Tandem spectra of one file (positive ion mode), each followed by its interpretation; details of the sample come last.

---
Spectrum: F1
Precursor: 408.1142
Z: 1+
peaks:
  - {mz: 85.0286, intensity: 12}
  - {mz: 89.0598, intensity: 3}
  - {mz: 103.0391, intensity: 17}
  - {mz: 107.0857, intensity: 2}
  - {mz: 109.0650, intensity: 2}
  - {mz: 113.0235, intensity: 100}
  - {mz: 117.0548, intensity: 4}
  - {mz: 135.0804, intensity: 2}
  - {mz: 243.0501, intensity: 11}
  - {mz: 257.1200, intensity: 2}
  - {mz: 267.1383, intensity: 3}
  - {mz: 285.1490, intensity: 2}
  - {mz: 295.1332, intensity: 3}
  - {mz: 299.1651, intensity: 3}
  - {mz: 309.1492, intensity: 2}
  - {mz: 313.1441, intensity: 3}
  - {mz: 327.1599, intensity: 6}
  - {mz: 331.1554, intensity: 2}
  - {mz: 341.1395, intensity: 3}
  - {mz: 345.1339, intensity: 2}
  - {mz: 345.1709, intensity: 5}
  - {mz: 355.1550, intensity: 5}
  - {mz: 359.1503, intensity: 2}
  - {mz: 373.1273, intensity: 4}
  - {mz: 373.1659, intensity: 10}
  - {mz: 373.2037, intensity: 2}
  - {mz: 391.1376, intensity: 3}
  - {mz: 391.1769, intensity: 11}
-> Ion C15H22NO12+, likely [M+NH4]+ of C15H18O12; structure open. tR 381 s.
Assigned peaks: 85.0286 = C4H5O2+ | 103.0391 = C4H7O3+ | 113.0235 = C5H5O3+ | 243.0501 = C10H11O7+ loss of C5H11NO5

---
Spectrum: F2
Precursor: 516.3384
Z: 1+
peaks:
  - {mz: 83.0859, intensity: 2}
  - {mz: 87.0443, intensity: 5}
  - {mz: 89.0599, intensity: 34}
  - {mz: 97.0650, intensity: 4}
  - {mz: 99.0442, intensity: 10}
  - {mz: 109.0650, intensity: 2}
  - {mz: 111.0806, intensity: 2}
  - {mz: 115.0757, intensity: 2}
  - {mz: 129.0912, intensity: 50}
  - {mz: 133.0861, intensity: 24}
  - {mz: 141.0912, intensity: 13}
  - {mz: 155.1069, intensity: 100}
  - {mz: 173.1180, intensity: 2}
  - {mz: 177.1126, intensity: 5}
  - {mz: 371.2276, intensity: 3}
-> Ion C23H50NO11+, likely [M+NH4]+ of C23H46O11; structure open. tR 382 s.
Assigned peaks: 87.0443 = C4H7O2+ | 89.0599 = C4H9O2+ | 97.0650 = C6H9O+ | 99.0442 = C5H7O2+ | 129.0912 = C7H13O2+ | 133.0861 = C6H13O3+ | 141.0912 = C8H13O2+ | 155.1069 = C9H15O2+ | 177.1126 = C8H17O4+

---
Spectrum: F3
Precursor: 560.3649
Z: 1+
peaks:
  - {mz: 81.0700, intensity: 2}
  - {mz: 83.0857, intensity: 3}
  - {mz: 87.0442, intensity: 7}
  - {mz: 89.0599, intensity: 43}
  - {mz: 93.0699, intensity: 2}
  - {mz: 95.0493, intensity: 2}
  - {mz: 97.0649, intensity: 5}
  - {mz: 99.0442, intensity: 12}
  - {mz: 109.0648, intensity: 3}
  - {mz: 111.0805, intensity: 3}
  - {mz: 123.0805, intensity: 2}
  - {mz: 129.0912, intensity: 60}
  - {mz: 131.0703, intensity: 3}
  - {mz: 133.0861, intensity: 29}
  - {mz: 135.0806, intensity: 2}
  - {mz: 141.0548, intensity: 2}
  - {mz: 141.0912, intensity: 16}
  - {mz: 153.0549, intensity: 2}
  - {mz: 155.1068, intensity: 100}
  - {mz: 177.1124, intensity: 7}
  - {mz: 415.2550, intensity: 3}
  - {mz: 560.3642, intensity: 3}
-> Ion C25H54NO12+, likely [M+NH4]+ of C25H50O12; structure open. tR 388 s.
Assigned peaks: 87.0442 = C4H7O2+ | 89.0599 = C4H9O2+ | 97.0649 = C6H9O+ | 99.0442 = C5H7O2+ | 129.0912 = C7H13O2+ | 133.0861 = C6H13O3+ | 141.0912 = C8H13O2+ | 155.1068 = C9H15O2+ | 177.1124 = C8H17O4+ | 560.3642 = precursor

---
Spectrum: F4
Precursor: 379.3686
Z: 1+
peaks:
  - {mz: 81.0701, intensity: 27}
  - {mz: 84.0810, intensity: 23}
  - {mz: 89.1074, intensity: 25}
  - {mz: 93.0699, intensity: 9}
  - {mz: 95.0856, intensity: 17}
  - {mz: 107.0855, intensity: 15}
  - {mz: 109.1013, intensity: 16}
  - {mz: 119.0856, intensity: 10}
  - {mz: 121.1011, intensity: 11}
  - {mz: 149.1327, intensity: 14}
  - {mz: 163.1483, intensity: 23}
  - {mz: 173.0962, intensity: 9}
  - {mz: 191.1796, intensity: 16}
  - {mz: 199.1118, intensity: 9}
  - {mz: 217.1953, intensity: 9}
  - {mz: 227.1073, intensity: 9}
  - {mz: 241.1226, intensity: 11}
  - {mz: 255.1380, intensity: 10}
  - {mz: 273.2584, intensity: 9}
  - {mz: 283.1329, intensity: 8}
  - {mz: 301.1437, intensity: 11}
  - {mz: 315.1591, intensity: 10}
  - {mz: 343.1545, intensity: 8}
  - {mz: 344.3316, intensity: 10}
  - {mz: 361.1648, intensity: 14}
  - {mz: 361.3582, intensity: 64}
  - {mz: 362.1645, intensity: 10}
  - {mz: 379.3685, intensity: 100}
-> Ion C24H47N2O+, likely [M+H]+ of C24H46N2O; structure open. tR 393 s.
Assigned peaks: 81.0701 = C6H9+ | 84.0810 = C5H10N+ | 89.1074 = C4H13N2+ | 93.0699 = C7H9+ | 95.0856 = C7H11+ | 107.0855 = C8H11+ | 109.1013 = C8H13+ | 119.0856 = C9H11+ | 121.1011 = C9H13+ | 149.1327 = C11H17+ | 163.1483 = C12H19+ | 191.1796 = C14H23+ loss of C10H24N2O | 344.3316 = C24H42N+ loss of H2O + NH3 | 361.3582 = C24H45N2+ loss of H2O | 379.3685 = precursor

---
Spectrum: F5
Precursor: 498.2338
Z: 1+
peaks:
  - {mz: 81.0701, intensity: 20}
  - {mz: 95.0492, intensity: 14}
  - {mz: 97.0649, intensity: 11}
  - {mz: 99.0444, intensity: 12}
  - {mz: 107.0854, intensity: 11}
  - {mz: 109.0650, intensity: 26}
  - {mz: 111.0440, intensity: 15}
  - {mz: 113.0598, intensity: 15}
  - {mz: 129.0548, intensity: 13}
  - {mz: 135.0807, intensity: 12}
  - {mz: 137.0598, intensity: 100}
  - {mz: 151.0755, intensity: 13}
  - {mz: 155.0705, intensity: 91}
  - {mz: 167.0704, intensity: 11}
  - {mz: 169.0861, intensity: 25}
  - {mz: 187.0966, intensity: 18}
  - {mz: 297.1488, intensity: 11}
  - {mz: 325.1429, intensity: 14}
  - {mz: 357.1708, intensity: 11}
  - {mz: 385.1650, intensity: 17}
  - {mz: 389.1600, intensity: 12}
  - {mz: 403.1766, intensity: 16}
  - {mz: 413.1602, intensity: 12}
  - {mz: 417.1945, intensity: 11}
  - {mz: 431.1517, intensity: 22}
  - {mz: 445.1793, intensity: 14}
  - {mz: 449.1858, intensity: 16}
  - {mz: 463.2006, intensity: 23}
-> Ion C24H36NO10+, likely [M+NH4]+ of C24H32O10; structure open. tR 397 s.
Assigned peaks: 81.0701 = C6H9+ | 95.0492 = C6H7O+ | 97.0649 = C6H9O+ | 99.0444 = C5H7O2+ | 107.0854 = C8H11+ | 109.0650 = C7H9O+ | 111.0440 = C6H7O2+ | 113.0598 = C6H9O2+ | 129.0548 = C6H9O3+ | 135.0807 = C9H11O+ | 137.0598 = C8H9O2+ | 151.0755 = C9H11O2+ | 155.0705 = C8H11O3+ | 167.0704 = C9H11O3+ | 169.0861 = C9H13O3+ | 187.0966 = C9H15O4+ | 357.1708 = C21H25O5+ loss of C3H11NO5 | 385.1650 = C22H25O6+ loss of C2H11NO4 | 389.1600 = C21H25O7+ loss of C3H11NO3 | 403.1766 = C22H27O7+ loss of C2H9NO3 | 413.1602 = C23H25O7+ loss of CH11NO3

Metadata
Source given for the study: Ocean Environmental Samples
Mass spectrometer: Q Exactive
Method: Q Exactive
Data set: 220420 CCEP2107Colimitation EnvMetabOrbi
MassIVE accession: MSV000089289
